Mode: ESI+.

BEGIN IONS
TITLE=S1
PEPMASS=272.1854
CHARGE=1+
70.065 8 C4H8N+
84.081 13 C5H10N+
130.065 3
226.180 100 C13H24NO2+
227.184 5
254.175 12 C14H24NO3+
255.170 10
272.186 70 C14H26NO4+ precursor
END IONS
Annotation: Ion C14H26NO4+, likely [M+H]+ of C14H25NO4; structure open. Class: Carboxylic acids and derivatives. (p = 0.93). Retention time: 2.5 min.

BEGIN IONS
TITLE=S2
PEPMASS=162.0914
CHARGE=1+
85.028 12
91.054 15 C7H7+
103.054 9 C8H7+
105.070 23 C8H9+
107.049 9 C7H7O+
117.070 10 C9H9+
119.085 37 C9H11+
120.081 26 C8H10N+
131.049 16 C9H7O+
133.101 16
134.060 16 C8H8NO+
134.096 9 C9H12N+
135.044 17
162.091 100 C10H12NO+ precursor
END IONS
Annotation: Ion formula C10H12NO+; adduct and structure open. (p = 0.92). Retention time: 2.5 min.

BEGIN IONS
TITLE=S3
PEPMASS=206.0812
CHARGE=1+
95.085 21
118.065 61 C8H8N+
120.081 100 C8H10N+
123.080 19 C8H11O+
130.065 33 C9H8N+
132.081 11 C9H10N+
146.060 48 C9H8NO+
149.096 21
160.076 49 C10H10NO+
161.132 9
170.060 26 C11H8NO+
188.070 68 C11H10NO2+
189.127 11
206.081 44 C11H12NO3+ precursor
END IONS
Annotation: Ion C11H12NO3+, likely [M+H]+ of C11H11NO3; structure open. (p = 0.76). Retention time: 2.5 min.
Ranked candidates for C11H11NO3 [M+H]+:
Indolelactic acid, O=C(O)C(O)Cc1c[nH]c2ccccc12, p=0.19
2-(5-phenyl-4,5-dihydro-1,3-oxazol-2-yl)acetic acid, O=C(O)CC1=NCC(c2ccccc2)O1, p=0.03
other, p=0.78

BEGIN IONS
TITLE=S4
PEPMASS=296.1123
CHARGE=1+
84.081 3
85.028 22 C4H5O2+
120.081 100 C8H10N+
121.084 4
131.034 3
166.086 35 C9H12NO2+
186.091 3
250.107 4 C13H16NO4+
END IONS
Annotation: Ion C14H18NO6+, likely [M+H]+ of C14H17NO6; structure open. Class: Carboxylic acids and derivatives. (p = 0.99). Retention time: 2.6 min.
Ranked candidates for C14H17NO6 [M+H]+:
O=C(CCC(O)C(=O)O)NC(Cc1ccccc1)C(=O)O (in silico), p=0.20
2-[[(1R)-1-carboxy-2-phenylethyl]amino]pentanedioic acid, O=C(O)CCC(NC(Cc1ccccc1)C(=O)O)C(=O)O, p=0.03
other, p=0.77

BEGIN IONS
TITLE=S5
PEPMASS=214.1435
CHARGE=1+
55.055 3
62.060 5 C2H8NO+
70.065 16 C4H8N+
72.081 5 C4H10N+
79.054 3
86.096 6 C5H12N+
107.085 4
116.070 5 C5H10NO2+
124.112 12 C8H14N+
168.138 4 C10H18NO+
170.118 6 C9H16NO2+
196.133 100 C11H18NO2+
197.137 5
214.144 94 C11H20NO3+ precursor
END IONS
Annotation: Ion formula C11H20NO3+; adduct and structure open. (p = 0.99). Retention time: 2.6 min.

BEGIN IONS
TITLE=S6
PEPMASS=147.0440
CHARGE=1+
84.081 3
91.054 42 C7H7+
119.049 100 C8H7O+
119.085 3
120.052 4
147.044 77 C9H7O2+ precursor
END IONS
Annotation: Ion formula C9H7O2+; adduct and structure open. (p = 1.00). Retention time: 2.6 min.

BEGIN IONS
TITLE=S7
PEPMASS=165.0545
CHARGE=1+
91.054 7 C7H7+
119.049 28 C8H7O+
119.085 4
120.081 12
147.044 100 C9H7O2+
147.080 4
148.048 5
165.055 4 C9H9O3+ precursor
END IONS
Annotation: Ion C9H9O3+; neutral C9H8O3, RDBE 6; structure open. Retention time: 2.6 min.

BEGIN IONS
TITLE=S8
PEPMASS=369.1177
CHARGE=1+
57.034 5 C3H5O+
71.013 5 C3H3O2+
73.029 8 C3H5O2+
85.028 17 C4H5O2+
91.054 100 C7H7+
97.028 10 C5H5O2+
103.039 4 C4H7O3+
113.023 11 C5H5O3+
131.034 5 C5H7O4+
136.076 5
137.060 7 C8H9O2+
141.018 17 C6H5O4+
193.086 25 C11H13O3+
207.065 8 C11H11O4+
END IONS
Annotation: Ion formula C17H21O9+; adduct and structure open. Class: Organooxygen compounds. (p = 0.98). Retention time: 2.6 min.

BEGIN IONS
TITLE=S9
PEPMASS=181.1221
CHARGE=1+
67.055 11 C5H7+
79.054 21 C6H7+
81.070 33 C6H9+
93.070 32 C7H9+
97.065 10 C6H9O+
107.085 19 C8H11+
119.085 12 C9H11+
121.101 100 C9H13+
125.060 19 C7H9O2+
135.117 32 C10H15+
145.101 25 C11H13+
152.107 13
163.112 72 C11H15O+
181.122 25 C11H17O2+ precursor
END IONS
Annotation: Ion C11H17O2+, likely [M+H]+ of C11H16O2; structure open. (p = 0.81). Retention time: 2.6 min.

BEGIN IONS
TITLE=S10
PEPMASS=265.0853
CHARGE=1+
91.054 41 C7H7+
107.049 5 C7H7O+
117.033 4 C8H5O+
119.049 100 C8H7O+
120.057 71 C8H8O+•
122.071 11
133.028 3
145.028 8 C9H5O2+
146.036 20 C9H6O2+•
150.053 5
177.055 4
237.091 4
247.075 6 C17H11O2+
265.085 25 C17H13O3+ precursor
END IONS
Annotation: Ion formula C17H13O3+; adduct and structure open. (p = 0.98). Retention time: 2.6 min.

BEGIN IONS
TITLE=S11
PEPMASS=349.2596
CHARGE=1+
72.081 9 C4H10N+
84.044 28 C4H6NO+
84.081 21 C5H10N+
112.112 100 C7H14N+
120.081 28 C8H10N+
129.138 92 C7H17N2+
147.044 62 C9H7O2+
166.086 14 C9H12NO2+
184.060 9
204.102 55 C12H14NO2+
215.128 12
275.175 29 C16H23N2O2+
289.164 9
349.260 100 C19H33N4O2+ precursor
END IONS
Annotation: Ion C19H33N4O2+, likely [M+H]+ of C19H32N4O2; structure open. (p = 0.96). Retention time: 2.7 min.
Ranked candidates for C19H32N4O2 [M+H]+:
NCCCNCCCCNCCCNC(=O)C=Cc1ccc(O)cc1 (in silico), p=0.19
NCCCNCCCCNCCCNC(=O)C=Cc1cccc(O)c1, p=0.13
other, p=0.68

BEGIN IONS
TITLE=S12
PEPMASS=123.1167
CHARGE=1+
55.055 7 C4H7+
67.054 47 C5H7+
79.054 20 C6H7+
80.050 7
80.058 4
81.045 7
81.070 100 C6H9+
93.070 13 C7H9+
94.073 7
95.049 28
95.085 54 C7H11+
96.044 6
105.070 7
123.117 32 C9H15+ precursor
END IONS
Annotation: Ion formula C9H15+; adduct and structure open. (p = 1.00). Retention time: 2.7 min.

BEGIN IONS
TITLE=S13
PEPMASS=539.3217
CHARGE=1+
98.096 16 C6H12N+
112.112 71 C7H14N+
129.138 96 C7H17N2+
147.044 75 C9H7O2+
151.075 16 C9H11O2+
155.118 20 C8H15N2O+
191.070 100 C11H11O3+
204.102 27 C12H14NO2+
247.144 22 C14H19N2O2+
248.128 53 C14H18NO3+
275.175 12 C16H23N2O2+
319.201 33 C18H27N2O3+
375.238 18 C20H31N4O3+
539.322 96 C30H43N4O5+ precursor
END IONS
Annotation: Ion C30H43N4O5+, likely [M+H]+ of C30H42N4O5; structure open. (p = 0.98). Retention time: 2.7 min.
Ranked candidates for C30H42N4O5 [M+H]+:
COc1ccc(C=CC(=O)N2CCCCNCCCNC(c3ccc(O)cc3)CC(=O)NCCC2)cc1OC (in silico), p=0.13
other, p=0.87

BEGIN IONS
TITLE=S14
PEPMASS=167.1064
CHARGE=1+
67.055 22 C5H7+
79.054 51 C6H7+
81.034 17 C5H5O+
81.070 17 C6H9+
83.049 28 C5H7O+
84.960 17
93.070 65 C7H9+
107.085 63 C8H11+
120.081 36
121.101 100 C9H13+
123.080 18 C8H11O+
131.085 33 C10H11+
149.096 46 C10H13O+
167.106 53 C10H15O2+ precursor
END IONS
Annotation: Precursor ion composition C10H15O2+; no structure assigned. Retention time: 2.7 min.

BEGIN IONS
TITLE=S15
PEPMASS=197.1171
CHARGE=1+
91.054 8 C7H7+
93.070 12 C7H9+
105.070 9 C8H9+
107.085 48 C8H11+
119.085 6 C9H11+
133.101 42 C10H13+
135.117 55 C10H15+
137.096 5 C9H13O+
151.112 6 C10H15O+
161.096 29 C11H13O+
179.107 100 C11H15O2+
180.110 6
181.122 10
197.117 68 C11H17O3+ precursor
END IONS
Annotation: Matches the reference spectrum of Loliolide. Formula C11H16O3, ion [M+H]+, structure CC1(C)CC(O)CC2(C)OC(=O)C=C12. Class: Benzofurans. Retention time: 2.8 min.

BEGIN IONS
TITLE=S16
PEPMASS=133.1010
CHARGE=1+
55.055 3 C4H7+
61.011 5
67.055 6 C5H7+
74.024 4
79.054 6 C6H7+
86.096 8
87.026 11
91.054 56 C7H7+
92.057 3
105.070 75 C8H9+
106.073 3
123.079 4
131.086 7
133.101 100 C10H13+ precursor
END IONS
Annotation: Formula only (level 4): ion C10H13+; adduct uncertain. Co-elutes with S15, which gives this ion as a fragment: possibly formed in the source. Retention time: 2.8 min.

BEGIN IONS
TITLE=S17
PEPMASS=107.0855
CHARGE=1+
65.039 9 C5H5+
67.055 7 C5H7+
79.054 100 C6H7+
91.054 79 C7H7+
95.049 4
105.070 31
107.085 73 C8H11+ precursor
END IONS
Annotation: Ion formula C8H11+; adduct and structure open. Possibly formed in the source. (p = 1.00). Retention time: 2.8 min.

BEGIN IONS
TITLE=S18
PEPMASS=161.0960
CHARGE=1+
69.034 1 C4H5O+
91.054 3 C7H7+
105.070 11 C8H9+
119.085 3 C9H11+
128.062 7 C10H8+•
133.065 2 C9H9O+
133.101 8 C10H13+
134.060 2
143.085 16 C11H11+
144.044 1
144.079 1
146.073 3 C10H10O+•
159.080 3
161.096 100 C11H13O+ precursor
END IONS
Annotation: Ion formula C11H13O+; adduct and structure open. Possibly formed in the source. (p = 1.00). Retention time: 2.8 min.

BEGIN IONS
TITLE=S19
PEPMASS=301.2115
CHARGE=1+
84.081 98 C5H10N+
86.096 14 C5H12N+
93.070 12 C7H9+
95.085 56 C7H11+
109.101 27 C8H13+
119.085 22 C9H11+
129.102 37 C6H13N2O+
130.086 40 C6H12NO2+
137.096 33 C9H13O+
147.113 27 C6H15N2O2+
155.107 100 C9H15O2+
265.191 53 C15H25N2O2+
283.201 69 C15H27N2O3+
301.212 38 C15H29N2O4+ precursor
END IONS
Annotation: Ion C15H29N2O4+, likely [M+H]+ of C15H28N2O4; structure open. Class: Carboxylic acids and derivatives. (p = 0.95). Retention time: 2.8 min.
Ranked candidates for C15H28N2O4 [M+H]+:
6-amino-2-(4-oxononanoylamino)hexanoic acid, CCCCCC(=O)CCC(=O)NC(CCCCN)C(=O)O, p=0.12
6-amino-2-(8-oxononanoylamino)hexanoic acid, CC(=O)CCCCCCC(=O)NC(CCCCN)C(=O)O, p=0.10
other, p=0.78

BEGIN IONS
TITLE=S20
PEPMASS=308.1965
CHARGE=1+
72.081 54 C4H10N+
84.081 5 C5H10N+
122.071 11 C6H8N3+
145.028 4 C9H5O2+
162.022 5
163.039 40 C9H7O3+
177.054 13 C10H9O3+
220.097 100 C12H14NO3+
221.100 6
237.123 10 C12H17N2O3+
276.170 4 C15H22N3O2+
290.149 4
291.170 27 C16H23N2O3+
308.196 39 C16H26N3O3+ precursor
END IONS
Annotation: Ion formula C16H26N3O3+; adduct and structure open. (p = 1.00). Retention time: 2.8 min.

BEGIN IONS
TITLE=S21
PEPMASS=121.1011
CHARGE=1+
53.039 8 C4H5+
55.055 8 C4H7+
62.929 9
65.039 12 C5H5+
67.055 13 C5H7+
79.054 61 C6H7+
81.045 14
91.054 24 C7H7+
93.070 100 C7H9+
95.049 6
97.007 7
103.054 21
105.070 34 C8H9+
121.101 78 C9H13+ precursor
END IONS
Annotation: Ion formula C9H13+; adduct and structure open. Possibly formed in the source. (p = 1.00). Retention time: 2.9 min.

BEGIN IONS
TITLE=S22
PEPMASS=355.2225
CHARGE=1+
82.065 76 C5H8N+
84.081 100 C5H10N+
98.060 13 C5H8NO+
130.086 27 C6H12NO2+
201.054 4
208.133 10 C12H18NO2+
210.149 8 C12H20NO2+
228.159 4 C12H22NO3+
274.179 8 C17H24NO2+
291.206 29 C17H27N2O2+
309.217 34 C17H29N2O3+
355.223 63 C18H31N2O5+ precursor
END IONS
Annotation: Ion formula probably C18H31N2O5+. Another ion of the same compound would help confirm this. (p = 0.85). Retention time: 2.9 min.

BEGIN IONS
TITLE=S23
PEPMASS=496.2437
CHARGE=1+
70.065 13 C4H8N+
72.081 10 C4H10N+
84.081 12 C5H10N+
119.049 9 C8H7O+
147.044 20 C9H7O2+
149.059 20 C9H9O2+
161.059 13 C10H9O2+
175.039 39 C10H7O3+
191.034 8 C10H7O4+
283.095 10 C17H15O4+
325.107 7 C19H17O5+
351.088 9
408.144 57 C23H22NO6+
496.243 100 C27H34N3O6+ precursor
END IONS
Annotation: Ion C27H34N3O6+, likely [M+H]+ of C27H33N3O6; structure open. (p = 0.96). Retention time: 2.9 min.

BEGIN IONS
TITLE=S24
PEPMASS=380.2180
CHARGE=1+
70.065 7 C4H8N+
74.060 9 C3H8NO+
84.081 15 C5H10N+
86.096 25 C5H12N+
101.071 18 C4H9N2O+
120.081 6 C8H10N+
136.061 5
142.123 6 C8H16NO+
143.117 5 C7H15N2O+
166.086 5 C9H12NO2+
187.144 100 C9H19N2O2+
188.147 6
215.139 15 C10H19N2O3+
250.180 6 C15H24NO2+
END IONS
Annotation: Ion C19H30N3O5+, likely [M+H]+ of C19H29N3O5; structure open. Class: Polypeptides. (p = 0.99). Retention time: 2.9 min.
Ranked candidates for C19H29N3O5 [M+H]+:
Thr-Ile-Phe, CCC(C)C(NC(=O)C(N)C(C)O)C(=O)NC(Cc1ccccc1)C(=O)O, p=0.44
Thr-Leu-Phe, CC(C)CC(NC(=O)C(N)C(C)O)C(=O)NC(Cc1ccccc1)C(=O)O, p=0.07
other, p=0.49

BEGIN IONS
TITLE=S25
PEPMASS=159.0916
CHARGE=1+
91.054 9 C7H7+
105.070 6 C8H9+
112.112 6
117.033 8
117.070 14 C9H9+
118.065 6 C8H8N+
130.065 24 C9H8N+
131.049 6
131.085 31
132.081 65 C9H10N+
138.128 6
142.065 9 C10H8N+
144.093 10
159.092 100 C10H11N2+ precursor
END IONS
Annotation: Ion formula C10H11N2+; adduct and structure open. (p = 1.00). Retention time: 2.9 min.

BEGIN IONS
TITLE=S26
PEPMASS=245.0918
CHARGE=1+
70.065 48 C4H8N+
98.060 11 C5H8NO+
120.081 54 C8H10N+
132.081 21 C9H10N+
154.074 10
159.092 100 C10H11N2+
160.076 6 C10H10NO+
184.076 19 C12H10NO+
185.071 37 C11H9N2O+
200.071 8 C12H10NO2+
201.102 13 C12H13N2O+
217.134 6
227.081 36 C13H11N2O2+
245.091 15 C13H13N2O3+ precursor
END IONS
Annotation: Ion formula C13H13N2O3+; adduct and structure open. (p = 0.92). Retention time: 2.9 min.

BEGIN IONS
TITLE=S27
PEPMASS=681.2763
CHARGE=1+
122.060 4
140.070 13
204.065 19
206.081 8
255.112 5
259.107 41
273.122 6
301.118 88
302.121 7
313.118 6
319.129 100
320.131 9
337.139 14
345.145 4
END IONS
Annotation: Unknown. Retention time: 2.9 min.

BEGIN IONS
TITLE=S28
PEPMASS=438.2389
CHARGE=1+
72.081 34 C4H10N+
104.107 9
147.044 98 C9H7O2+
184.073 8
203.118 8 C12H15N2O+
204.102 100 C12H14NO2+
205.105 5
218.118 6
221.128 12 C12H17N2O2+
274.191 6 C16H24N3O+
275.175 25 C16H23N2O2+
292.201 66 C16H26N3O2+
293.204 5
438.239 30 C25H32N3O4+ precursor
END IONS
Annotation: Tentative: Dicoumaroyl Spermidine (C25H31N3O4, [M+H]+), O=C(C=Cc1ccc(O)cc1)NCCCCNCCCNC(=O)C=Cc1ccc(O)cc1, or a close isomer. Compound class: Benzenoids / Benzene and substituted derivatives. Retention time: 2.9 min.

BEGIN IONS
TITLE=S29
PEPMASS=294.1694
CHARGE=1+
72.081 21 C4H10N+
84.081 10 C5H10N+
123.044 14 C7H7O2+
130.122 7 C7H16NO+
135.068 13 C8H9NO+•
136.076 10 C8H10NO+
147.044 15 C9H7O2+
165.055 14 C9H9O3+
205.105 14
206.118 18 C12H16NO2+
230.154 12 C15H20NO+
235.097 8 C13H15O4+
248.164 100 C15H22NO2+
294.169 35 C16H24NO4+ precursor
END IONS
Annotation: Ion formula C16H24NO4+; adduct and structure open. Class: Carboxylic acids and derivatives. (p = 1.00). Retention time: 2.9 min.

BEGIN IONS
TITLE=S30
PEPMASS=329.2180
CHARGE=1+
60.056 7
70.065 18 C4H8N+
95.086 14
109.101 7
112.087 10 C5H10N3+
116.071 12 C5H10NO2+
119.086 7
137.096 8 C9H13O+
155.107 46 C9H15O2+
158.092 24 C6H12N3O2+
175.119 42 C6H15N4O2+
251.175 5 C14H23N2O2+
294.180 5
329.218 100 C15H29N4O4+ precursor
END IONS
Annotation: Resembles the [M+H]+ spectrum of a known compound (CCCC=CC(=O)NC(CCCNC(=N)N)C(=O)O, m/z 271.1765); the precursor differs by +C3H6O. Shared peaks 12, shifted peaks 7. Ion C15H29N4O4+, neutral C15H28N4O4. The link is tentative. Retention time: 3.0 min.

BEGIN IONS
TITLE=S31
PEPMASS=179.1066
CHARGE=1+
91.054 5 C7H7+
93.070 10 C7H9+
105.070 9 C8H9+
107.086 26 C8H11+
119.085 5 C9H11+
121.065 5 C8H9O+
133.101 46 C10H13+
135.117 3 C10H15+
137.060 4 C8H9O2+
137.096 3 C9H13O+
146.032 3
151.112 3 C10H15O+
161.096 24 C11H13O+
179.107 100 C11H15O2+ precursor
END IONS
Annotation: Ion formula C11H15O2+; adduct and structure open. (p = 1.00). Retention time: 3.0 min.

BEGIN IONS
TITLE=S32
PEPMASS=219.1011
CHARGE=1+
73.011 10
90.037 11
100.112 20
129.070 12 C10H9+
131.086 27 C10H11+
141.070 15 C11H9+
157.065 16 C11H9O+
159.081 26 C11H11O+
169.065 11 C12H9O+
172.116 32
174.068 47 C11H10O2+•
189.091 93 C12H13O2+
201.091 40 C13H13O2+
219.101 100 C13H15O3+ precursor
END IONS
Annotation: Ion formula C13H15O3+; adduct and structure open. (p = 1.00). Retention time: 3.0 min.

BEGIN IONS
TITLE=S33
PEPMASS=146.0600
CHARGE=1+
91.054 11 C7H7+
118.065 100 C8H8N+
119.049 12 C8H7O+
119.068 4
146.060 35 C9H8NO+ precursor
END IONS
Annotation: Ion formula C9H8NO+; adduct and structure open. Possibly formed in the source. (p = 1.00). Retention time: 3.0 min.

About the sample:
Source given for the study: C57BL/6N
Instrument: Q Exactive
Sample: method: C18 reverse phase, positive mode, Q Exactive; time: pre sleep deprivation; extract: methanol-water (1:1); latitude and longitude as deposited: 42.06 N, 87.67 W; material: control food
Title: ONR Primary - Stool
